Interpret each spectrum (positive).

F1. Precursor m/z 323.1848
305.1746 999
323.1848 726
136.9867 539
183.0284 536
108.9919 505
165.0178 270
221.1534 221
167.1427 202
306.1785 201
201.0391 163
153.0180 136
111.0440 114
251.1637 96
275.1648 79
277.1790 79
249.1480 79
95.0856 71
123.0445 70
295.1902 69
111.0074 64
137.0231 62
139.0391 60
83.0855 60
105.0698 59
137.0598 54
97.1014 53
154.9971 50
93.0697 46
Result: Ion formula C18H27O5+; adduct and structure open. (p = 0.99). Observed at 9.4 min.
Peak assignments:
- 83.0855 = C6H11+
- 93.0697 = C7H9+
- 95.0856 = C7H11+
- 97.1014 = C7H13+
- 105.0698 = C8H9+
- 111.0074 = C5H3O3+
- 111.0440 = C6H7O2+
- 123.0445 = C7H7O2+
- 137.0231 = C7H5O3+
- 137.0598 = C8H9O2+
- 139.0391 = C7H7O3+
- 153.0180 = C7H5O4+
- 165.0178 = C8H5O4+
- 167.1427 = C11H19O+
- 183.0284 = C8H7O5+
- 221.1534 = C14H21O2+
- 249.1480 = C15H21O3+ loss of C3H6O2
- 251.1637 = C15H23O3+ loss of C3H4O2
- 275.1648 = C17H23O3+ loss of CH4O2
- 277.1790 = C17H25O3+ loss of CH2O2
- 295.1902 = C17H27O4+ loss of CO
- 305.1746 = C18H25O4+ loss of H2O
- 323.1848 = precursor

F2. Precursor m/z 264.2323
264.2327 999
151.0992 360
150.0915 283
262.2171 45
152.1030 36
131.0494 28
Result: C17H30NO+; most likely C17H29NO as [M+H]+. No structure assigned. (p = 0.97). Observed at 9.4 min.
Peak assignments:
- 150.0915 = C9H12NO+
- 151.0992 = C9H13NO+•
- 264.2327 = precursor

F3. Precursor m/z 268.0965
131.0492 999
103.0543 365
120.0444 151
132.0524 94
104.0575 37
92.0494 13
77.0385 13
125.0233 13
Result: Ion formula C16H14NO3+; adduct and structure open. (p = 0.99). Observed at 9.4 min.
Peak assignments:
- 103.0543 = C8H7+
- 120.0444 = C7H6NO+
- 131.0492 = C9H7O+

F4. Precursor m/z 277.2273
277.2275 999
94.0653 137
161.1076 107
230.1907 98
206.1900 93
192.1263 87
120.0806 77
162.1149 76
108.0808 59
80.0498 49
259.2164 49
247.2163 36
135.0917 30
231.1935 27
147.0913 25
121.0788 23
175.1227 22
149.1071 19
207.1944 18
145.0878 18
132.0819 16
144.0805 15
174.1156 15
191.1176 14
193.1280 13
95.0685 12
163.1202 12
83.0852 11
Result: Best ion formula, uncertain: C17H29N2O+. (p = 0.82). Observed at 9.4 min.
Peak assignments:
- 80.0498 = C5H6N+
- 83.0852 = C6H11+
- 94.0653 = C6H8N+
- 108.0808 = C7H10N+
- 120.0806 = C8H10N+
- 135.0917 = C8H11N2+
- 144.0805 = C10H10N+
- 145.0878 = C10H11N+•
- 147.0913 = C9H11N2+
- 149.1071 = C9H13N2+
- 161.1076 = C10H13N2+
- 162.1149 = C10H14N2+•
- 174.1156 = C11H14N2+•
- 175.1227 = C11H15N2+
- 191.1176 = C11H15N2O+ loss of C6H14
- 192.1263 = C11H16N2O+•
- 206.1900 = C14H24N+ loss of C3H5NO
- 230.1907 = C16H24N+ loss of CH5NO
- 247.2163 = C16H27N2+ loss of CH2O
- 259.2164 = C17H27N2+ loss of H2O
- 277.2275 = precursor

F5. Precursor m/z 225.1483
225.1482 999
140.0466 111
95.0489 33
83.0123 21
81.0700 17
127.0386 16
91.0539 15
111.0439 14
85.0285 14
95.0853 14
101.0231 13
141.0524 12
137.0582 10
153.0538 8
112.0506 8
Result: C13H21O3+; most likely C13H20O3 as [M+H]+. No structure assigned. (p = 0.97). Observed at 9.6 min.
Peak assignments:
- 81.0700 = C6H9+
- 83.0123 = C4H3O2+
- 85.0285 = C4H5O2+
- 91.0539 = C7H7+
- 95.0489 = C6H7O+
- 95.0853 = C7H11+
- 101.0231 = C4H5O3+
- 111.0439 = C6H7O2+
- 127.0386 = C6H7O3+ loss of C7H14
- 140.0466 = C7H8O3+•
- 153.0538 = C8H9O3+ loss of C5H12
- 225.1482 = precursor
Candidates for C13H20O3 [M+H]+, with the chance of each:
- Violapyrone I, CCCCCCCc1cc(O)c(C)c(=O)o1 12%
- Violapyrone B, Cc1c(O)cc(CCCCC(C)C)oc1=O 8%
- other 80%

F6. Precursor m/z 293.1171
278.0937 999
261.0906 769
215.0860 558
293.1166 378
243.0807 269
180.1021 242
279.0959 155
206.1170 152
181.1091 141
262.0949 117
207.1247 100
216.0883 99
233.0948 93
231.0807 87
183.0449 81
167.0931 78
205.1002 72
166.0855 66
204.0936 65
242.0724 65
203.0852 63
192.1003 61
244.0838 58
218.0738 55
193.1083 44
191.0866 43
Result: C19H17O3+; most likely C19H16O3 as [M+H]+. No structure assigned. (p = 0.97). Observed at 9.6 min.
Peak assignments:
- 183.0449 = C12H7O2+
- 203.0852 = C16H11+ loss of C3H6O3
- 205.1002 = C16H13+ loss of C3H4O3
- 215.0860 = C17H11+ loss of C2H6O3
- 231.0807 = C17H11O+ loss of C2H6O2
- 243.0807 = C18H11O+ loss of CH6O2
- 261.0906 = C18H13O2+ loss of CH4O
- 278.0937 = C18H14O3+•
- 293.1166 = precursor

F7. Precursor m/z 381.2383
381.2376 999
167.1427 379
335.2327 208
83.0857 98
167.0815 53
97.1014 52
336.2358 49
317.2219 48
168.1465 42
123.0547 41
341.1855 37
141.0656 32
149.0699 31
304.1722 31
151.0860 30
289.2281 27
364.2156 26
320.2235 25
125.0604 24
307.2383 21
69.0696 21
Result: Formula C20H32N2O5 ([M+H]+), rings plus double bonds: 6. No structure assigned. Observed at 9.8 min.
Peak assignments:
- 69.0696 = C5H9+
- 83.0857 = C6H11+
- 97.1014 = C7H13+
- 123.0547 = C6H7N2O+
- 125.0604 = C7H9O2+
- 141.0656 = C6H9N2O2+
- 151.0860 = C8H11N2O+
- 167.0815 = C8H11N2O2+
- 167.1427 = C11H19O+
- 289.2281 = C18H29N2O+ loss of C2H4O4
- 307.2383 = C18H31N2O2+ loss of C2H2O3
- 317.2219 = C19H29N2O2+ loss of CH2O2 + H2O
- 335.2327 = C19H31N2O3+ loss of CH2O2
- 381.2376 = precursor

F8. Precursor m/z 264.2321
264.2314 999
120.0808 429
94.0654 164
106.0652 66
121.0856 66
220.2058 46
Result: Best ion formula, uncertain: C17H30NO+. (p = 0.79). Observed at 9.8 min.
Peak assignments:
- 94.0654 = C6H8N+
- 106.0652 = C7H8N+
- 120.0808 = C8H10N+
- 220.2058 = C15H26N+ loss of C2H4O
- 264.2314 = precursor

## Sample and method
Species: Burkholderia
Mass spectrometer: impact
Preparation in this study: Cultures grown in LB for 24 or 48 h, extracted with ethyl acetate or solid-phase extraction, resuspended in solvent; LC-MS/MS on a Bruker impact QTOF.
Medium: LB
Strain: Burkholderia multivorans CF-1
Time: 24 h
Extract: solid-phase extraction
Study: Burkholderia trimethoprim LB
Repository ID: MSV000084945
